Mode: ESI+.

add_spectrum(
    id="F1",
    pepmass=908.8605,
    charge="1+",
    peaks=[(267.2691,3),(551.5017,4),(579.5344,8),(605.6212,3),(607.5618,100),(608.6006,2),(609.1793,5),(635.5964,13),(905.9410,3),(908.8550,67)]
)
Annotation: [M+NH4]+ of TG 54:0, C57H110O6; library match, given at the level the spectrum supports. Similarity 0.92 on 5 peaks. tR 11.3 min.
Peak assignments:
  635.5964: C41H79O4+
  579.5344: C37H71O4+
  551.5017: C35H67O4+

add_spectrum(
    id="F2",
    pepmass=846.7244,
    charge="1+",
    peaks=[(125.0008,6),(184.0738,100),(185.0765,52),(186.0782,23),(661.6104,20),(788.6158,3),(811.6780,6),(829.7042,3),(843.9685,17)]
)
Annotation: Lipid: PC O-41:0 (C49H100NO7P, [M+H]+). tR 8.6 min.
Peak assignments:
  184.0738: C5H15NO4P+
  125.0008: C2H6O4P+

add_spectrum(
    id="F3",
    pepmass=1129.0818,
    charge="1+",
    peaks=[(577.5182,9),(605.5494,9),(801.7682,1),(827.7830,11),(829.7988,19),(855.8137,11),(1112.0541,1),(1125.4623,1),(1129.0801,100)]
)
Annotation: Ion C73H142NO6+, likely [M+NH4]+ of C73H138O6; structure open. Likely class: Glycerolipids. (p = 0.99). tR 13.6 min.
Peak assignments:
  1129.0801: C73H142NO6+ (precursor)
  1112.0541: C73H139O6+ (NH3 lost)
  855.8137: C57H107O4+
  829.7988: C55H105O4+
  827.7830: C55H103O4+

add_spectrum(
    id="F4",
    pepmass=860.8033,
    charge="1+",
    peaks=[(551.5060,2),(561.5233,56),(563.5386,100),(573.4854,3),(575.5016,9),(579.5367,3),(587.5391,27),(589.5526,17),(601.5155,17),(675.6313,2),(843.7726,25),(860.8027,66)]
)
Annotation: Ion formula C55H106NO5+; adduct and structure open. (p = 0.99). tR 10.8 min.
Peak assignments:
  860.8027: C55H106NO5+ (precursor)
  587.5391: C39H71O3+
  575.5016: C37H67O4+
  563.5386: C37H71O3+
  561.5233: C37H69O3+

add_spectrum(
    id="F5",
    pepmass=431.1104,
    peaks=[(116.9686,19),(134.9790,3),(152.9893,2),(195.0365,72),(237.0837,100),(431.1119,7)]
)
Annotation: No confident match or formula. tR 11.5 min.

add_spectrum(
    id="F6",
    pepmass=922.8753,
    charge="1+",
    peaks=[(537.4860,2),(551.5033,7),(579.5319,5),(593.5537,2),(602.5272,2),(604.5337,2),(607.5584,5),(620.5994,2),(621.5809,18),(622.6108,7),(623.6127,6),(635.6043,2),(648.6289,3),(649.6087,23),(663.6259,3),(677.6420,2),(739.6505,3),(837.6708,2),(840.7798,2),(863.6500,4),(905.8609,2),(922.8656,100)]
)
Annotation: Formula only (level 4): ion C58H116NO6+; adduct uncertain. tR 11.5 min.
Peak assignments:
  905.8609: C58H113O6+ (NH3 lost)
  677.6420: C44H85O4+
  648.6289: C42H82NO3+
  621.5809: C40H77O4+
  620.5994: C40H78NO3+
  593.5537: C38H73O4+
  551.5033: C35H67O4+
  537.4860: C34H65O4+

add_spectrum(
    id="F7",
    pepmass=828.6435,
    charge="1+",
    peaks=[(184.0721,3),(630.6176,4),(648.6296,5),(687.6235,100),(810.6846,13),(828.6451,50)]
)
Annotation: Ion formula C47H91NO8P+; adduct and structure open. Likely class: Glycerophospholipids. (p = 0.97). tR 8.5 min.
Peak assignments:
  828.6451: C47H91NO8P+ (precursor)
  648.6296: C42H82NO3+

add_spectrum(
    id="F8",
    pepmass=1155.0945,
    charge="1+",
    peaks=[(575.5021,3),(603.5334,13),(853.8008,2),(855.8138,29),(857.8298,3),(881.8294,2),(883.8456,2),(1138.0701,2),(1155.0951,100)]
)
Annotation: Ion C75H144NO6+, likely [M+NH4]+ of C75H140O6; structure open. (p = 0.95). tR 13.9 min.
Peak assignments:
  1155.0951: C75H144NO6+ (precursor)
  1138.0701: C75H141O6+ (NH3 lost)
  883.8456: C59H111O4+
  881.8294: C59H109O4+
  857.8298: C57H109O4+
  855.8138: C57H107O4+
  853.8008: C57H105O4+

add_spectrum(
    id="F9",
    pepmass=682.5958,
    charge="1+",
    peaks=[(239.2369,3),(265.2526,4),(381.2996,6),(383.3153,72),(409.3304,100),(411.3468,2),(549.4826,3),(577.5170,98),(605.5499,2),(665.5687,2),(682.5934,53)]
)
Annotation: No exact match. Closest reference: DG 34:1 ([M+NH4]+ 612.5562), shifted by +70.0419 (+C4H6O). (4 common, 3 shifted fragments) So [M+NH4]+ of C41H76O6. The scaffold is a hypothesis. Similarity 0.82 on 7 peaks. tR 8.9 min.
Peak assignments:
  682.5934: C41H80NO6+ (precursor)
  577.5170: C37H69O4+
  409.3304: C25H45O4+
  383.3153: C23H43O4+
  265.2526: C18H33O+
  239.2369: C16H31O+

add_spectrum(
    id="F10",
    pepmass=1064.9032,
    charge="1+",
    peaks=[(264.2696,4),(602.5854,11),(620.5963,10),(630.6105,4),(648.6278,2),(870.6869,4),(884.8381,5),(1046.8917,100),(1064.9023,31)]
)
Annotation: Ion C64H122NO10+, likely [M+H]+ of C64H121NO10; structure open. (p = 0.97). tR 9.9 min.
Peak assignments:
  1064.9023: C64H122NO10+ (precursor)
  1046.8917: C64H120NO9+ (H2O lost)
  620.5963: C40H78NO3+
  602.5854: C40H76NO2+
Candidates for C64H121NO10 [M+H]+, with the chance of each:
  CCCCCCC=CCCCCCCCCCC(=O)OC1C(OCC(NC(=O)C(O)CCCCCCCCCCCCCCCCCCCC)C(O)C=CCCCCCCCCCCCCC)OC(CO)C(O)C1O (0.29)
  something else (0.71)

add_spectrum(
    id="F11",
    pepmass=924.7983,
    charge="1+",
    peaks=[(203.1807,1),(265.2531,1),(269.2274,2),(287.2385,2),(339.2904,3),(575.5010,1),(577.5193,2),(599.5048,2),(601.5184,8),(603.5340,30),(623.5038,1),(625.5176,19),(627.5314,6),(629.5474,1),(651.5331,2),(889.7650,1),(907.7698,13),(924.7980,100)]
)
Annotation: Ion formula C59H106NO6+; adduct and structure open. (p = 1.00). tR 10.4 min.
Peak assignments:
  924.7980: C59H106NO6+ (precursor)
  651.5331: C43H71O4+
  625.5176: C41H69O4+
  603.5340: C39H71O4+
  601.5184: C39H69O4+
  599.5048: C39H67O4+
  577.5193: C37H69O4+
  339.2904: C21H39O3+
  287.2385: C20H31O+
  269.2274: C20H29+

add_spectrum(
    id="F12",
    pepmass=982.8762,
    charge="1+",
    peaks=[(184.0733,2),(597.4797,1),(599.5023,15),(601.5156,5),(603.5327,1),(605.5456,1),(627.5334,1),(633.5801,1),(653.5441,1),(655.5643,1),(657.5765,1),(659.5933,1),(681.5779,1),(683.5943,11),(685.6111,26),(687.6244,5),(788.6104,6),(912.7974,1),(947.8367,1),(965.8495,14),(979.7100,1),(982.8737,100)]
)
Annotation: triacylglycerol; TG 60:5; C63H112O6; [M+NH4]+. tR 11.0 min.
Peak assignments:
  982.8737: C63H116NO6+ (precursor)
  965.8495: C63H113O6+ (NH3 lost)
  685.6111: C45H81O4+
  655.5643: C43H75O4+
  627.5334: C41H71O4+
  603.5327: C39H71O4+
  599.5023: C39H67O4+

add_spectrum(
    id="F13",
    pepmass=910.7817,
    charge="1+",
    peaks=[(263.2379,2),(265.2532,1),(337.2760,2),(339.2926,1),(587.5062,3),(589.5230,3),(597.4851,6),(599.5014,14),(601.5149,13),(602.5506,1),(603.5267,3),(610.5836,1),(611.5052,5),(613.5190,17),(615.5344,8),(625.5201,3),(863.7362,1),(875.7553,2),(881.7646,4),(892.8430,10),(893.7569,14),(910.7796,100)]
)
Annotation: Lipid: TG 55:6 (C58H100O6, [M+NH4]+). tR 10.2 min.
Peak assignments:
  910.7796: C58H104NO6+ (precursor)
  893.7569: C58H101O6+ (NH3 lost)
  881.7646: C57H101O6+ (CH3N lost)
  875.7553: C58H99O5+ (H2O + NH3 lost)
  625.5201: C41H69O4+
  615.5344: C40H71O4+
  613.5190: C40H69O4+
  611.5052: C40H67O4+
  603.5267: C38H69NO4+•
  602.5506: C39H72NO3+
  599.5014: C39H67O4+
  587.5062: C38H67O4+
  337.2760: C21H37O3+
  265.2532: C18H33O+
  263.2379: C18H31O+

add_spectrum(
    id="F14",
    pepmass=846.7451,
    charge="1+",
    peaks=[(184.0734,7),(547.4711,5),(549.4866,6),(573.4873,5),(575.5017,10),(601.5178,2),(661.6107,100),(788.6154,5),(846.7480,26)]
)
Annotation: Ion C53H100NO6+, likely [M+NH4]+ of C53H96O6; structure open. (p = 0.97). tR 13.8 min.
Peak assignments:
  846.7480: C53H100NO6+ (precursor)
  661.6107: C43H81O4+
  575.5017: C37H67O4+
  573.4873: C37H65O4+
  549.4866: C35H65O4+
  547.4711: C35H63O4+

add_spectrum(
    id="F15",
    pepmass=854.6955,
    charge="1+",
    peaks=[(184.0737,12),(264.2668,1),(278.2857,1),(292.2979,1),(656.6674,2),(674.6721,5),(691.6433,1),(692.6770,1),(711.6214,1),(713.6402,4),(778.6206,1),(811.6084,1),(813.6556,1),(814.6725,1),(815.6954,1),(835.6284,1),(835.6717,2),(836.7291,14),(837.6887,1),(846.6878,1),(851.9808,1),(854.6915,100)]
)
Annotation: Lipid: PC O-42:3 (C50H96NO7P, [M+H]+). Sum composition; the individual chains are not resolved. tR 9.0 min.
Peak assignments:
  815.6954: C48H96O7P+ (C2HN lost)
  814.6725: C47H93NO7P+ (C3H4 lost)
  691.6433: C48H83O2+
  278.2857: C19H36N+
  184.0737: C5H15NO4P+

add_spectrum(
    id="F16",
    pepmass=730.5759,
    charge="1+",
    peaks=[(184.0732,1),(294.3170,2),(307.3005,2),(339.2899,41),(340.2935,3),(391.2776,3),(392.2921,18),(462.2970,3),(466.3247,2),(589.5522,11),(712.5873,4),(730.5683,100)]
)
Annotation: Level 3: C41H80NO7P | [M+H]+ | PE O-36:2 or isomer. Sum composition; the individual chains are not resolved. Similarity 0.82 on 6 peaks. tR 16.3 min.
Peak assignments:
  730.5683: C41H81NO7P+ (precursor)
  462.2970: C23H45NO6P+
  392.2921: C20H43NO4P+
  339.2899: C21H39O3+
  294.3170: C20H40N+

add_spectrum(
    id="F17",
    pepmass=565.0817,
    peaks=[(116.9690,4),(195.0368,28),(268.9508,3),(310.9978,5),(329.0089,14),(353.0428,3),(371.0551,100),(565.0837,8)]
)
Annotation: No confident match or formula. tR 11.0 min.

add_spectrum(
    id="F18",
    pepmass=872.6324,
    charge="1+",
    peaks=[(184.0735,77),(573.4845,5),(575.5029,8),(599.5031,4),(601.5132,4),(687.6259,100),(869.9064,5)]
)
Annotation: Lipid: PS 42:2 (C48H90NO10P, [M+H]+). Sum composition; the individual chains are not resolved. tR 17.7 min.
Peak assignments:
  575.5029: C37H67O4+

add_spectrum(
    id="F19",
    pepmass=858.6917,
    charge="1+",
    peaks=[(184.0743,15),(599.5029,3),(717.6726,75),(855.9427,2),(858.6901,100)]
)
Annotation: The ion is best explained as C49H97NO8P+. tR 9.4 min.
Peak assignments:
  858.6901: C49H97NO8P+ (precursor)
  184.0743: C5H15NO4P+

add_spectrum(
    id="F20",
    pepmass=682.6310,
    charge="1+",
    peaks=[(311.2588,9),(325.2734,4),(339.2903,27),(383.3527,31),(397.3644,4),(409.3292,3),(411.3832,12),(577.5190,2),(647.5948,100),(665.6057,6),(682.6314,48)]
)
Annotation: Lipid: DG 39:1 (C42H80O5, [M+NH4]+). tR 9.2 min.
Peak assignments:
  682.6314: C42H84NO5+ (precursor)
  665.6057: C42H81O5+ (NH3 lost)
  647.5948: C42H79O4+ (H2O + NH3 lost)
  411.3832: C26H51O3+
  383.3527: C24H47O3+
  339.2903: C21H39O3+
  311.2588: C19H35O3+

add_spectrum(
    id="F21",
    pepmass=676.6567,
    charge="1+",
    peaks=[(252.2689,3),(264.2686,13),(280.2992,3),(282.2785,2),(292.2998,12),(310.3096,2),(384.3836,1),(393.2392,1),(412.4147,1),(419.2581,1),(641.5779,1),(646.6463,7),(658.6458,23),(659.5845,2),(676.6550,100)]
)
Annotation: Fragments are those of a ceramide. Mass fits Cer 44:2;O2, C44H85NO3, as [M+H]+. tR 8.7 min.
Peak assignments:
  676.6550: C44H86NO3+ (precursor)
  310.3096: C20H40NO+
  292.2998: C20H38N+
  282.2785: C18H36NO+
  280.2992: C19H38N+
  264.2686: C18H34N+
  252.2689: C17H34N+

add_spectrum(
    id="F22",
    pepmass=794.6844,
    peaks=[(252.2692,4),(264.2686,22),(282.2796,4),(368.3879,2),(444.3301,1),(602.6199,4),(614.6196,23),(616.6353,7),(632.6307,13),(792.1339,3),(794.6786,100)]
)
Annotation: No annotation. tR 8.4 min.

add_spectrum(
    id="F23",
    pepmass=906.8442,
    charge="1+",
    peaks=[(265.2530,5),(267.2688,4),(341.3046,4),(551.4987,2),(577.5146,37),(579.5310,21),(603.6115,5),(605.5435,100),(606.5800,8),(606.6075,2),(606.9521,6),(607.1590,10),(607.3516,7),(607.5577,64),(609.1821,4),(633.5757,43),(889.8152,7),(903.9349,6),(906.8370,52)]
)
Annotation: Precursor ion composition C57H112NO6+; no structure assigned. tR 11.1 min.
Peak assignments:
  606.5800: C39H76NO3+
  603.6115: C41H79O2+
  267.2688: C18H35O+
  265.2530: C18H33O+

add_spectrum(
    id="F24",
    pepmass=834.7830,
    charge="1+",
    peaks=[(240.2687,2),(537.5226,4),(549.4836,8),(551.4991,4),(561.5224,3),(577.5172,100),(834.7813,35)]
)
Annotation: Best ion formula, uncertain: C53H104NO5+. tR 11.0 min.
Peak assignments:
  577.5172: C37H69O4+
  537.5226: C35H69O3+

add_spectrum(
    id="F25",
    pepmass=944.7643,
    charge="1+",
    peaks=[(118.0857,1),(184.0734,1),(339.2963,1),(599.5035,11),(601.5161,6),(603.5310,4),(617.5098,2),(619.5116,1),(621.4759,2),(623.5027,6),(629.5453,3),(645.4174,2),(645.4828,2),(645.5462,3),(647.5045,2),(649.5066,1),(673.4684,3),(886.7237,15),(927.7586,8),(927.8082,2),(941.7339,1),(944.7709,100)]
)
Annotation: [M+NH4]+ of TG 58:10, C61H98O6 (rule-based lipid annotation). tR 10.0 min.
Peak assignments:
  944.7709: C61H102NO6+ (precursor)
  673.4684: C43H63NO5+•
  647.5045: C43H67O4+
  645.5462: C41H73O5+
  623.5027: C41H67O4+
  621.4759: C40H63NO4+•
  619.5116: C42H67O3+
  599.5035: C39H67O4+
  118.0857: C5H12NO2+

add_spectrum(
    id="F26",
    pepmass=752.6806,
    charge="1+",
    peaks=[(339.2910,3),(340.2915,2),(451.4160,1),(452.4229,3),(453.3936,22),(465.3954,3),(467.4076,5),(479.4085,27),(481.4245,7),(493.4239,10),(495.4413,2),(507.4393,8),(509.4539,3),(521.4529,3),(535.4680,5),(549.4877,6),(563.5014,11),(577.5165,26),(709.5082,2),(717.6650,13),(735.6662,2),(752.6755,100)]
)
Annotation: Ion formula C46H90NO6+; adduct and structure open. (p = 1.00). tR 9.7 min.
Peak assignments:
  752.6755: C46H90NO6+ (precursor)
  717.6650: C46H87NO4+•
  563.5014: C36H67O4+
  549.4877: C35H65O4+
  507.4393: C32H59O4+
  495.4413: C31H59O4+
  493.4239: C31H57O4+
  481.4245: C30H57O4+
  479.4085: C30H55O4+
  465.3954: C29H53O4+
  453.3936: C28H53O4+
  451.4160: C29H55O3+
  339.2910: C21H39O3+

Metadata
Organism: Mus musculus
Sample metadata: treatment: high-fat diet (54% kcal lard); method: QTOF positive mode; genotype: wild type; material: sciatic nerve; strain: BKS (C57BLKS/J); time: 36 weeks of age
Data set: Metabolomics Workbench ST000780 - GNPS - High fat diet and sciatic nerves functions
Accession: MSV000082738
